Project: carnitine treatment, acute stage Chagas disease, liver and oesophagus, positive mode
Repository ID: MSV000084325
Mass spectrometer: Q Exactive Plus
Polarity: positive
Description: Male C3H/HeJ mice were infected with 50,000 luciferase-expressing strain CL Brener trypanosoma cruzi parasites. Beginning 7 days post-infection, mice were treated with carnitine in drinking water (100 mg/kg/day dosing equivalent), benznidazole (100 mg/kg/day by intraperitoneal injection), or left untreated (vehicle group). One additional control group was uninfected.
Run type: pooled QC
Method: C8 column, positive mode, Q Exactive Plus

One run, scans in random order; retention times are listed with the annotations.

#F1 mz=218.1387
69.925, 11
70.066, 12 = C4H8N+
72.081, 8 = C4H10N+
81.034, 7 = C5H5O+
84.081, 11 = C5H10N+
95.049, 6 = C6H7O+
95.061, 8
120.081, 6 = C8H10N+ loss of C2H10O4
134.071, 6
135.066, 8 = C5H11O4+ loss of C5H9N
136.087, 6
137.082, 9 = C5H13O4+ loss of C5H7N
149.082, 8 = C6H13O4+ loss of C4H7N
156.102, 6 = C8H14NO2+ loss of C2H6O2
175.098, 8
176.093, 6 = C7H14NO4+ loss of C3H6
177.113, 6 = C8H17O4+ loss of C2H3N
178.109, 7 = C7H16NO4+ loss of C3H4
200.128, 100 = C10H18NO3+ loss of H2O
201.131, 10
216.124, 12
218.139, 21 = precursor
#F2 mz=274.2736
57.071, 4 = C4H9+
67.055, 2 = C5H7+
70.066, 10 = C4H8N+
79.055, 3 = C6H7+
88.076, 13 = C4H10NO+
95.060, 2
97.076, 2
102.092, 2 = C5H12NO+
105.070, 4
106.087, 5 = C4H12NO2+
122.069, 2
124.087, 2
132.847, 2
133.101, 2
135.939, 2
148.087, 3
150.101, 3
174.008, 2
255.251, 4
256.263, 2 = C16H34NO+ loss of H2O
267.208, 2
274.273, 100 = precursor
#F3 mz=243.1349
55.055, 14 = C4H7+
57.071, 12 = C4H9+
69.071, 27 = C5H9+
70.066, 11 = C4H8N+
81.070, 11 = C6H9+
95.061, 22 = C5H7N2+
95.086, 23 = C7H11+
110.071, 11 = C5H8N3+
112.051, 42
113.035, 30
120.056, 26 = C6H6N3+
134.071, 36 = C7H8N3+
161.082, 100 = C8H9N4+ loss of C4H6N2
179.092, 11
200.093, 13 = C10H10N5+ loss of C2H5N
202.108, 79 = C10H12N5+ loss of C2H3N
216.124, 21 = C11H14N5+ loss of HCN
220.119, 44
226.179, 14
226.216, 31
241.172, 12
243.134, 46 = precursor
#F4 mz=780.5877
55.055, 33 = C4H7+
57.034, 21 = C3H5O+
57.071, 49 = C4H9+
67.055, 86 = C5H7+
69.070, 33 = C5H9+
71.086, 31 = C5H11+
79.055, 50 = C6H7+
81.070, 70 = C6H9+
83.086, 19 = C6H11+
85.101, 21 = C6H13+
86.097, 38 = C5H12N+
91.054, 64 = C7H7+
93.070, 44 = C7H9+
95.086, 55 = C7H11+
105.070, 34 = C8H9+
109.101, 21 = C8H13+
119.086, 24 = C9H11+
125.000, 27 = C2H6O4P+
184.073, 100 = C5H15NO4P+
389.304, 67
392.291, 24
641.549, 22 = C42H73O4+
#F5 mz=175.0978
68.050, 19 = C4H6N+
82.053, 40
83.061, 24 = C4H7N2+ loss of C5H4N2
86.097, 62
91.055, 19 = C7H7+ loss of C2H4N4
93.045, 39 = C5H5N2+ loss of C4H6N2
95.061, 42 = C5H7N2+ loss of C4H4N2
105.070, 25
107.061, 20 = C6H7N2+ loss of C3H4N2
111.056, 31
122.071, 17 = C6H8N3+ loss of C3H3N
128.107, 23
132.056, 17 = C7H6N3+ loss of C2H5N
133.064, 25 = C7H7N3+•
134.071, 100 = C7H8N3+ loss of C2H3N
135.067, 32 = C6H7N4+ loss of C3H4
135.079, 83 = C7H9N3+•
136.075, 20
136.086, 20
148.086, 28 = C8H10N3+ loss of HCN
173.082, 19
175.098, 100 = precursor
#F6 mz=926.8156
67.055, 95 = C5H7+
69.070, 42 = C5H9+
71.086, 15 = C5H11+
79.055, 42 = C6H7+
81.070, 100 = C6H9+
83.086, 30 = C6H11+
91.055, 37 = C7H7+
93.070, 45 = C7H9+
95.086, 74 = C7H11+
97.102, 17 = C7H13+
105.070, 23 = C8H9+
107.085, 21 = C8H11+
109.101, 29 = C8H13+
119.085, 16 = C9H11+
121.101, 24 = C9H13+
131.085, 13 = C10H11+
599.501, 22
601.514, 15
627.533, 18
628.537, 17
629.548, 47
630.551, 13
#F7 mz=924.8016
67.055, 100 = C5H7+
69.070, 37 = C5H9+
71.086, 21 = C5H11+
79.055, 53 = C6H7+
81.070, 100 = C6H9+
83.086, 28 = C6H11+
91.055, 56 = C7H7+
93.070, 49 = C7H9+
95.086, 78 = C7H11+
97.102, 15 = C7H13+
105.070, 28 = C8H9+
107.086, 21 = C8H11+
109.101, 34 = C8H13+
119.086, 19 = C9H11+
121.101, 25 = C9H13+
131.085, 17 = C10H11+
577.518, 24
578.520, 21
601.516, 19
603.531, 17
625.516, 18
627.531, 25
#F8 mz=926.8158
67.055, 99 = C5H7+
69.070, 43 = C5H9+
71.086, 23 = C5H11+
79.055, 44 = C6H7+
81.070, 100 = C6H9+
83.086, 28 = C6H11+
91.055, 44 = C7H7+
93.070, 51 = C7H9+
95.086, 83 = C7H11+
97.102, 18 = C7H13+
105.070, 25 = C8H9+
107.086, 26 = C8H11+
109.101, 31 = C8H13+
119.085, 17 = C9H11+
121.101, 25 = C9H13+
133.101, 13 = C10H13+
599.502, 22
601.517, 21
603.533, 18
627.531, 29
628.540, 18
629.548, 35
#F9 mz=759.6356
60.081, 6 = C3H10N+
71.073, 3
86.097, 29 = C5H12N+
98.984, 3
104.107, 2
125.000, 20 = C2H6O4P+
184.073, 100 = C5H15NO4P+
185.077, 4
#F10 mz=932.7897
67.055, 91 = C5H7+
69.070, 48 = C5H9+
71.086, 23 = C5H11+
79.055, 53 = C6H7+
81.070, 100 = C6H9+
83.086, 32 = C6H11+
91.054, 38 = C7H7+
93.070, 56 = C7H9+
95.049, 17 = C6H7O+
95.086, 83 = C7H11+
97.101, 18 = C7H13+
105.070, 24 = C8H9+
107.086, 27 = C8H11+
109.101, 33 = C8H13+
121.101, 28 = C9H13+
135.117, 15 = C10H15+
277.216, 26
286.989, 15
601.516, 23
603.534, 24 = C39H71O4+
605.554, 16 = C39H73O4+
615.497, 28

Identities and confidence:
F1 (218.1387): The ion is C10H20NO4+. RT = 4.92 min
F2 (274.2736): Likely formula C16H35NO2 ([M+H]+, ion C16H36NO2+). RT = 5.19 min.
Chance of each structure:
  Lauryldiethanolamine, CCCCCCCCCCCCN(CCO)CCO as [M+H]+ (39%)
  Palmitic acid, CCCCCCCCCCCCCCCC(=O)O as [M+NH4]+ (32%)
  none of these (29%)
F3 (243.1349): The ion is C12H15N6+. This ion alone may not settle the call. (p = 0.95). RT = 5.35 min
F4 (780.5877): The ion is C45H83NO7P+. Likely class: Glycerophospholipids. (p = 0.96). RT = 4.57 min
F5 (175.0978): The ion is C9H11N4+. RT = 5.30 min
F6 (926.8156): Best ion formula, uncertain: C59H108NO6+. RT = 4.97 min
F7 (924.8016): Best ion formula, uncertain: C59H106NO6+. RT = 5.43 min
F8 (926.8158): Lipid: TG 56:5 (C59H104O6, [M+NH4]+). RT = 5.39 min
F9 (759.6356): SM 38:1;O2, C43H87N2O6P, [M+H]+; sphingomyelin by its class-specific fragments. RT = 4.47 min
F10 (932.7897): Best ion formula, uncertain: C57H106NO8+. RT = 4.75 min
